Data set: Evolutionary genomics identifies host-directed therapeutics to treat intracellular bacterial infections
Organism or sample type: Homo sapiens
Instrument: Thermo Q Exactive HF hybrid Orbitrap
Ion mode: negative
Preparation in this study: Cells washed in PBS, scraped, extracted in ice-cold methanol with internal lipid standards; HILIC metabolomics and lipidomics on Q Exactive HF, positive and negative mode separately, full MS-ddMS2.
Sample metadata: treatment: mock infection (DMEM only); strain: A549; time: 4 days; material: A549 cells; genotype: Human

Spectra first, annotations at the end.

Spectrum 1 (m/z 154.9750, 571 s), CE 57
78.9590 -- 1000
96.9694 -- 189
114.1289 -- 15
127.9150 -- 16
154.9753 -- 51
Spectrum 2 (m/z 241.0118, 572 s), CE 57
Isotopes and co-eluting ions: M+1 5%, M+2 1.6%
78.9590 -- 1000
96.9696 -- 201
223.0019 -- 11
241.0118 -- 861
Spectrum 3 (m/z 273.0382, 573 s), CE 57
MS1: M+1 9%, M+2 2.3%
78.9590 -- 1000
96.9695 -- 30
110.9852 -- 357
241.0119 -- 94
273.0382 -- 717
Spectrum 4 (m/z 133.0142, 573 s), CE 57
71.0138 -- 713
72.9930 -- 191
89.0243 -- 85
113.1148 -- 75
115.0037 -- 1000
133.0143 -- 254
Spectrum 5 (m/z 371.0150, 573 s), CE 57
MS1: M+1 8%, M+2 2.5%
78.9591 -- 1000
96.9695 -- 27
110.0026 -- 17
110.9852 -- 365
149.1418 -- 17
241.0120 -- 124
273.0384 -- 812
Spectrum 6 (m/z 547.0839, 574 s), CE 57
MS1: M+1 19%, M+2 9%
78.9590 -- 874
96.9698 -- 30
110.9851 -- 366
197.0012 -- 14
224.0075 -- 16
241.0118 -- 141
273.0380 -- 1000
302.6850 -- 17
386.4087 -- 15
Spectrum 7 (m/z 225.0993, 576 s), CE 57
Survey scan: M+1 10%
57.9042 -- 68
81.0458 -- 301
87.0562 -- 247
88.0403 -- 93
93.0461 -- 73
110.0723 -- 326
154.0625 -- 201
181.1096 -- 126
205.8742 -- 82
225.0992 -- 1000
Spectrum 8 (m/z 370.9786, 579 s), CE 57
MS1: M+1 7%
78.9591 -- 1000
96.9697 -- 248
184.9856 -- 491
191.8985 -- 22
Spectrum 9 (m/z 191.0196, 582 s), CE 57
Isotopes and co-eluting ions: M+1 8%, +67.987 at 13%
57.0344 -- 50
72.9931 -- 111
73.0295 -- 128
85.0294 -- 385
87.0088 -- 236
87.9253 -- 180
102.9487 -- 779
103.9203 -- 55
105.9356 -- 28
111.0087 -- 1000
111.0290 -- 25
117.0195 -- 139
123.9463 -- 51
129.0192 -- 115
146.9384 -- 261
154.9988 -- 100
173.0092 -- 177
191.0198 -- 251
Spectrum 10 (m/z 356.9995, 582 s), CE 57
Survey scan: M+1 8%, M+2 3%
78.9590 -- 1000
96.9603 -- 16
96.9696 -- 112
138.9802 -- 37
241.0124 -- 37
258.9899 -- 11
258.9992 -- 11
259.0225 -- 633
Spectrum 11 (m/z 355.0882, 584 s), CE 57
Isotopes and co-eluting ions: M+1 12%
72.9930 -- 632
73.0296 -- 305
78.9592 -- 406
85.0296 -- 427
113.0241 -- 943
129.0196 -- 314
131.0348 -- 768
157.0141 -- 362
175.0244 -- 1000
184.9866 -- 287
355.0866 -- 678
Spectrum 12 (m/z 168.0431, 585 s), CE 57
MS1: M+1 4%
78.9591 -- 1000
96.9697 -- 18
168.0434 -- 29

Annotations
1 (154.9750): Likely formula C2H5O6P ([M-H]-, ion C2H4O6P-). Class: Organic phosphoric acids and derivatives.
Fragment ions: m/z 78.9590 O3P- (loss of C2H4O3) | m/z 96.9694 H2O4P- (loss of C2H2O2) | m/z 154.9753 precursor
Structure candidates for C2H5O6P [M-H]-, most likely first: 2-Phosphoglycolic Acid, O=C(O)COP(=O)(O)O: 0.39 | dioxetan-3-yl dihydrogen phosphate, O=P(O)(O)OC1COO1: 0.08 | [(1R)-1-hydroxy-2-oxoethyl] dihydrogen phosphate, O=CC(O)OP(=O)(O)O: 0.07 | none of these: 0.46
2 (241.0118): Likely formula C6H11O8P ([M-H]-, ion C6H10O8P-). (p = 0.99).
Fragment ions: m/z 78.9590 O3P- | m/z 96.9696 H2O4P- | m/z 241.0118 precursor
Structure candidates for C6H11O8P [M-H]-, most likely first: O=P1(O)OC2OC(C(O)CO)C(O)C2O1: 0.16 | Inositol cyclic phosphate, O=P1(O)OC2C(O)C(O)C(O)C(O)C2O1: 0.10 | O=P1(O)OC2OC(CO)C(O)C(O)C2O1: 0.06 | none of these: 0.68
3 (273.0382): Likely formula C7H15O9P ([M-H]-, ion C7H14O9P-). (p = 1.00).
Fragment ions: m/z 78.9590 O3P- | m/z 110.9852 CH4O4P- | m/z 241.0119 C6H10O8P- (loss of CH4O) | m/z 273.0382 precursor
Structure candidates for C7H15O9P [M-H]-, most likely first: COP(=O)(O)OC1C(O)C(O)C(O)C(O)C1O: 0.48 | COP(=O)(O)OC1OC(CO)C(O)C(O)C1O: 0.09 | COC1C(O)C(O)C(O)C(O)C1OP(=O)(O)O: 0.04 | none of these: 0.39
4 (133.0142): Ion formula C4H5O5-; adduct and structure open. Class: Hydroxy acids and derivatives.
Fragment ions: m/z 71.0138 C3H3O2- (loss of CH2O3) | m/z 72.9930 C2HO3- (loss of C2H4O2) | m/z 89.0243 C3H5O3- (loss of CO2) | m/z 115.0037 C4H3O4- (loss of H2O) | m/z 133.0143 precursor
5 (371.0150): Likely formula C7H18O13P2 ([M-H]-, ion C7H17O13P2-).
Fragment ions: m/z 78.9591 O3P- | m/z 110.9852 CH4O4P- | m/z 241.0120 C6H10O8P- | m/z 273.0384 C7H14O9P- (loss of H3PO4)
6 (547.0839): Ion formula C14H29O18P2-; adduct and structure open. (p = 0.96).
Fragment ions: m/z 78.9590 O3P- | m/z 110.9851 CH4O4P- | m/z 241.0118 C6H10O8P- | m/z 273.0380 C7H14O9P-
7 (225.0993): Likely formula C9H14N4O3 ([M-H]-, ion C9H13N4O3-). Class: Carboxylic acids and derivatives.
Fragment ions: m/z 81.0458 C4H5N2- | m/z 87.0562 C3H7N2O- | m/z 88.0403 C3H6NO2- | m/z 93.0461 C5H5N2- | m/z 110.0723 C5H8N3- | m/z 154.0625 C6H8N3O2- (loss of C3H5NO) | m/z 181.1096 C8H13N4O- (loss of CO2) | m/z 225.0992 precursor
Structure candidates for C9H14N4O3 [M-H]-, most likely first: Alanylhistidine, CC(N)C(=O)NC(Cc1cnc[nH]1)C(=O)O: 0.42 | Carnosine, NCCC(=O)NC(Cc1cnc[nH]1)C(=O)O: 0.34 | none of these: 0.24
8 (370.9786): Ion formula C6H13O14P2-; adduct and structure open. (p = 0.98).
Fragment ions: m/z 78.9591 O3P- | m/z 96.9697 H2O4P- | m/z 184.9856 C3H6O7P-
9 (191.0196): Likely formula C6H8O7 ([M-H]-, ion C6H7O7-). Class: Carboxylic acids and derivatives. (p = 1.00).
Fragment ions: m/z 57.0344 C3H5O- | m/z 72.9931 C2HO3- | m/z 73.0295 C3H5O2- | m/z 85.0294 C4H5O2- | m/z 87.0088 C3H3O3- | m/z 111.0087 C5H3O3- (loss of CH4O4) | m/z 117.0195 C4H5O4- (loss of C2H2O3) | m/z 129.0192 C5H5O4- (loss of CH2O3) | m/z 173.0092 C6H5O6- (loss of H2O) | m/z 191.0198 precursor
Structure candidates for C6H8O7 [M-H]-, most likely first: Citric acid, O=C(O)CC(O)(CC(=O)O)C(=O)O: 0.28 | Isocitric acid, O=C(O)CC(C(=O)O)C(O)C(=O)O: 0.14 | 2-(dioxiran-3-ylmethyl)-2-hydroxybutanedioic acid, O=C(O)CC(O)(CC1OO1)C(=O)O: 0.03 | none of these: 0.55
10 (356.9995): Likely formula C6H16O13P2 ([M-H]-, ion C6H15O13P2-).
Fragment ions: m/z 78.9590 O3P- | m/z 96.9696 H2O4P- | m/z 259.0225 C6H12O9P- (loss of H3PO4)
Structure candidates for C6H16O13P2 [M-H]-, most likely first: O=P(O)(O)OCC(O)C(O)C(O)C(O)C(O)OP(=O)(O)O (in silico): 0.14 | O=P(O)(O)OCC(O)C(O)C(O)C(O)(O)COP(=O)(O)O (in silico): 0.03 | none of these: 0.83
11 (355.0882): Ion formula C12H19O12-; adduct and structure open.
Fragment ions: m/z 72.9930 C2HO3- | m/z 73.0296 C3H5O2- | m/z 85.0296 C4H5O2- | m/z 113.0241 C5H5O3- | m/z 129.0196 C5H5O4- | m/z 131.0348 C5H7O4- | m/z 157.0141 C6H5O5- | m/z 175.0244 C6H7O6- | m/z 355.0866 precursor
12 (168.0431): Likely formula C4H12NO4P ([M-H]-, ion C4H11NO4P-). Class: Organic phosphoric acids and derivatives. (p = 1.00).
Fragment ions: m/z 78.9591 O3P- (loss of C4H11NO) | m/z 168.0434 precursor
Structure candidates for C4H12NO4P [M-H]-, most likely first: Demanyl phosphate, CN(C)CCOP(=O)(O)O: 0.46 | 2-(ethylamino)ethyl dihydrogen phosphate, CCNCCOP(=O)(O)O: 0.09 | (2-amino-2-methylpropyl) dihydrogen phosphate, CC(C)(N)COP(=O)(O)O: 0.03 | none of these: 0.42
